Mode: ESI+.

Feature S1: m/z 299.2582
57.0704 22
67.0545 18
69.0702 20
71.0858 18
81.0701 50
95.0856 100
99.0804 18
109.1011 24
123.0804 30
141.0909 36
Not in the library, but it fragments like FA 18:2 offset by +18.0106 = +H2O. Ion formula C18H35O3+. Treat the relationship as a lead only. It comes off at 7.2 min.
Peak assignments: 141.0909 C8H13O2+ | 123.0804 C8H11O+ | 109.1011 C8H13+ | 99.0804 C6H11O+ | 95.0856 C7H11+ | 81.0701 C6H9+ | 71.0858 C5H11+ | 69.0702 C5H9+ | 67.0545 C5H7+ | 57.0704 C4H9+

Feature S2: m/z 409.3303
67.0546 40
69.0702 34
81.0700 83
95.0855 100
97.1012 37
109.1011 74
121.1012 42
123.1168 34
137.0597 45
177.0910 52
The ion is C25H45O4+. It comes off at 7.3 min.
Peak assignments: 177.0910 C11H13O2+ | 137.0597 C8H9O2+ | 109.1011 C8H13+ | 97.1012 C7H13+ | 95.0855 C7H11+ | 81.0700 C6H9+ | 69.0702 C5H9+ | 67.0546 C5H7+

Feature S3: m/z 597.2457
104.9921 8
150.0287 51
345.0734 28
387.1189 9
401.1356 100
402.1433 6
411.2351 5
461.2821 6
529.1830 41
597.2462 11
No annotation. It comes off at 7.4 min.

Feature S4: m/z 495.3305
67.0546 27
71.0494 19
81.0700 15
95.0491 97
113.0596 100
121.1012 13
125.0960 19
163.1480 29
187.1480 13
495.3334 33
The ion is C28H47O7+. It comes off at 7.2 min.
Peak assignments: 495.3334 C28H47O7+ (precursor) | 187.1480 C14H19+ | 163.1480 C12H19+ | 125.0960 C8H13O+ | 113.0596 C6H9O2+ | 95.0491 C6H7O+ | 81.0700 C6H9+ | 71.0494 C4H7O+ | 67.0546 C5H7+

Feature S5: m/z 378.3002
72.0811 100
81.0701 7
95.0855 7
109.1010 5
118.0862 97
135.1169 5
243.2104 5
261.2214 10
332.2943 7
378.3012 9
The ion is C23H40NO3+. It comes off at 7.3 min.
Peak assignments: 378.3012 C23H40NO3+ (precursor) | 332.2943 C22H38NO+ | 261.2214 C18H29O+ | 243.2104 C18H27+ | 118.0862 C5H12NO2+ | 109.1010 C8H13+ | 95.0855 C7H11+ | 81.0701 C6H9+ | 72.0811 C4H10N+

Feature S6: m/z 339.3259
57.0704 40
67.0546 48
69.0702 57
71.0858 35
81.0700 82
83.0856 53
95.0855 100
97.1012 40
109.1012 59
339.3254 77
The ion is C22H43O2+. Likely class: Fatty Acyls. It comes off at 7.3 min.
Peak assignments: 339.3254 C22H43O2+ (precursor) | 109.1012 C8H13+ | 97.1012 C7H13+ | 95.0855 C7H11+ | 83.0856 C6H11+ | 81.0700 C6H9+ | 71.0858 C5H11+ | 69.0702 C5H9+ | 67.0546 C5H7+ | 57.0704 C4H9+

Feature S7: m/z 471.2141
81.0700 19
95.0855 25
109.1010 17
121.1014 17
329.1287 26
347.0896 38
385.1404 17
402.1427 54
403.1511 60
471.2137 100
Likely formula C28H32O5 ([M+Na]+, ion C28H32NaO5+). It comes off at 7.2 min.
Peak assignments: 471.2137 C28H32NaO5+ (precursor) | 403.1511 C23H24NaO5+ | 402.1427 C23H23NaO5+• | 385.1404 C23H22NaO4+ | 347.0896 C19H16NaO5+ | 109.1010 C8H13+ | 95.0855 C7H11+ | 81.0700 C6H9+

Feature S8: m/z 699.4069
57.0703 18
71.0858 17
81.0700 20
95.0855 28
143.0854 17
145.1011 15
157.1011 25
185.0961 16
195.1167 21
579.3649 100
Likely formula C38H60O10 ([M+Na]+, ion C38H60NaO10+). Likely class: Prenol lipids. It comes off at 7.4 min.
Peak assignments: 579.3649 C34H52NaO6+ | 195.1167 C15H15+ | 185.0961 C13H13O+ | 157.1011 C12H13+ | 145.1011 C11H13+ | 143.0854 C11H11+ | 95.0855 C7H11+ | 81.0700 C6H9+ | 71.0858 C5H11+ | 57.0703 C4H9+

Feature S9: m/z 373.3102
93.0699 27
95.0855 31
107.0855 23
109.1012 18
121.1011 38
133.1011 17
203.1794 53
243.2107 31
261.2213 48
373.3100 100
The ion is C25H41O2+. It comes off at 7.2 min.
Peak assignments: 373.3100 C25H41O2+ (precursor) | 261.2213 C18H29O+ | 243.2107 C18H27+ | 203.1794 C15H23+ | 109.1012 C8H13+ | 107.0855 C8H11+ | 95.0855 C7H11+ | 93.0699 C7H9+

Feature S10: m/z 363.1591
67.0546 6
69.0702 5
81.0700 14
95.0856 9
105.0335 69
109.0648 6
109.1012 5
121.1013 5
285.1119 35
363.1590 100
The ion is C23H23O4+. Likely class: Benzene and substituted derivatives. It comes off at 7.4 min.
Peak assignments: 363.1590 C23H23O4+ (precursor) | 285.1119 C17H17O4+ | 109.1012 C8H13+ | 109.0648 C7H9O+ | 105.0335 C7H5O+ | 95.0856 C7H11+ | 81.0700 C6H9+ | 69.0702 C5H9+ | 67.0546 C5H7+

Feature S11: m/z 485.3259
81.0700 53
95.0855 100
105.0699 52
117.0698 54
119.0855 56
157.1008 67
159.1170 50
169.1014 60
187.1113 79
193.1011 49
The ion is C30H45O5+. It comes off at 7.2 min.
Peak assignments: 193.1011 C15H13+ | 187.1113 C13H15O+ | 169.1014 C13H13+ | 159.1170 C12H15+ | 157.1008 C12H13+ | 119.0855 C9H11+ | 117.0698 C9H9+ | 105.0699 C8H9+ | 95.0855 C7H11+ | 81.0700 C6H9+

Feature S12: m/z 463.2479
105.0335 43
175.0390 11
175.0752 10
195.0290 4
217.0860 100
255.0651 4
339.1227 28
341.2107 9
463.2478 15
Best ion formula, uncertain: C29H35O5+. It comes off at 7.3 min.
Peak assignments: 463.2478 C29H35O5+ (precursor) | 341.2107 C22H29O3+ | 339.1227 C20H19O5+ | 217.0860 C13H13O3+ | 175.0752 C11H11O2+ | 175.0390 C10H7O3+ | 105.0335 C7H5O+

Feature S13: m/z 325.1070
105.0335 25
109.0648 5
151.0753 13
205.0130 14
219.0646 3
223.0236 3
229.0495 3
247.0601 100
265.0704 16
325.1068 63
The ion is C19H17O5+. It comes off at 7.4 min.
Peak assignments: 325.1068 C19H17O5+ (precursor) | 247.0601 C13H11O5+ | 151.0753 C9H11O2+ | 109.0648 C7H9O+ | 105.0335 C7H5O+

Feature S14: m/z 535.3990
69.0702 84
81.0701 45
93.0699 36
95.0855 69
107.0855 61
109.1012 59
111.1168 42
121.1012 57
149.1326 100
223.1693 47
Likely formula C32H54O6 ([M+H]+, ion C32H55O6+). It comes off at 7.3 min.
Peak assignments: 223.1693 C14H23O2+ | 149.1326 C11H17+ | 111.1168 C8H15+ | 109.1012 C8H13+ | 107.0855 C8H11+ | 95.0855 C7H11+ | 93.0699 C7H9+ | 81.0701 C6H9+ | 69.0702 C5H9+
Ranked candidates: C=CC=CC(C)C1OC(=O)CCC=CC(C)C(O)CC(O)C=CC(C)C(O)C(C)CC(C)CCC(O)C1C as [M+H]+ (0.26) | 14-Deacetyl eurylene, CC(=O)OC(CCC(O)C1(C)CCC(C(C)(O)CCC=C(C)C)O1)C1(C)CCC(C(C)(O)CCC=C(C)C)O1 as [M+H-H2O]+ (0.04) | CC=C(C)CC(C)C(O)C(C)C1OC2(CCC(C)C(C(C)C(O)C(C)C=CC=CC=O)O2)CC(OC)C1C as [M+H]+ (in silico) (0.03) | none of these (0.67)

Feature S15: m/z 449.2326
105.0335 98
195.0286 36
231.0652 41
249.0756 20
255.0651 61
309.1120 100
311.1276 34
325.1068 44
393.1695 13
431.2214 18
The ion is C28H33O5+. Likely class: Benzene and substituted derivatives. It comes off at 7.2 min.
Peak assignments: 431.2214 C28H31O4+ | 393.1695 C24H25O5+ | 325.1068 C19H17O5+ | 311.1276 C19H19O4+ | 309.1120 C19H17O4+ | 255.0651 C15H11O4+ | 249.0756 C13H13O5+ | 231.0652 C13H11O4+ | 195.0286 C9H7O5+ | 105.0335 C7H5O+

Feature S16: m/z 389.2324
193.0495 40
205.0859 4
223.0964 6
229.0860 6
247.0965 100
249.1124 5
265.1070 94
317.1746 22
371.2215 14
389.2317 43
The ion is C23H33O5+. It comes off at 7.4 min.
Peak assignments: 389.2317 C23H33O5+ (precursor) | 371.2215 C23H31O4+ | 317.1746 C19H25O4+ | 265.1070 C14H17O5+ | 249.1124 C14H17O4+ | 247.0965 C14H15O4+ | 229.0860 C14H13O3+ | 223.0964 C12H15O4+ | 205.0859 C12H13O3+ | 193.0495 C10H9O4+

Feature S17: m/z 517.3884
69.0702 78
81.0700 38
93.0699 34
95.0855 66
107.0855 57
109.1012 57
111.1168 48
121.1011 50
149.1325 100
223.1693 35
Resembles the [M+H-H2O]+ spectrum of alisol A 24-acetate (CC(=O)OC(C(O)CC(C)C1=C2CC(O)C3C4(C)CCC(=O)C(C)(C)C4CCC3(C)C2(C)CC1)C(C)(C)O, m/z 515.3731); the precursor differs by +H2. That gives C32H53O5+. The scaffold is a hypothesis. It comes off at 7.3 min.
Peak assignments: 149.1325 C11H17+ | 111.1168 C8H15+ | 109.1012 C8H13+ | 107.0855 C8H11+ | 95.0855 C7H11+ | 93.0699 C7H9+ | 81.0700 C6H9+ | 69.0702 C5H9+

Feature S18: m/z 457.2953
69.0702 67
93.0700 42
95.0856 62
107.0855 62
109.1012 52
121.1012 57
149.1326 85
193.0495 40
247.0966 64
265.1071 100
The ion is C28H41O5+. It comes off at 7.3 min.
Peak assignments: 265.1071 C14H17O5+ | 247.0966 C14H15O4+ | 193.0495 C10H9O4+ | 149.1326 C11H17+ | 109.1012 C8H13+ | 107.0855 C8H11+ | 95.0856 C7H11+ | 93.0700 C7H9+ | 69.0702 C5H9+

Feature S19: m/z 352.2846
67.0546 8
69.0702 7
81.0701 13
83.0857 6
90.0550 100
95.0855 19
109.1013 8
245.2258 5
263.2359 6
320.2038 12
C21H37NO3, seen as [M+H]+: FA 18:2 amide of alanine. Double-bond position and branching are not determined. It comes off at 7.3 min.
Peak assignments: 245.2258 C18H29+ | 109.1013 C8H13+ | 95.0855 C7H11+ | 90.0550 C3H8NO2+ | 83.0857 C6H11+ | 81.0701 C6H9+ | 69.0702 C5H9+ | 67.0546 C5H7+

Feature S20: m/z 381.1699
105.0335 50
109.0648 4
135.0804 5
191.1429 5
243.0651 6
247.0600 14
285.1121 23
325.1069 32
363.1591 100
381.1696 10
The ion is C23H25O5+. It comes off at 7.3 min.
Peak assignments: 381.1696 C23H25O5+ (precursor) | 363.1591 C23H23O4+ | 325.1069 C19H17O5+ | 285.1121 C17H17O4+ | 247.0600 C13H11O5+ | 243.0651 C14H11O4+ | 191.1429 C13H19O+ | 135.0804 C9H11O+ | 109.0648 C7H9O+ | 105.0335 C7H5O+

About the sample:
Source given for the study: environmental samples
MS platform: Q Exactive
Method: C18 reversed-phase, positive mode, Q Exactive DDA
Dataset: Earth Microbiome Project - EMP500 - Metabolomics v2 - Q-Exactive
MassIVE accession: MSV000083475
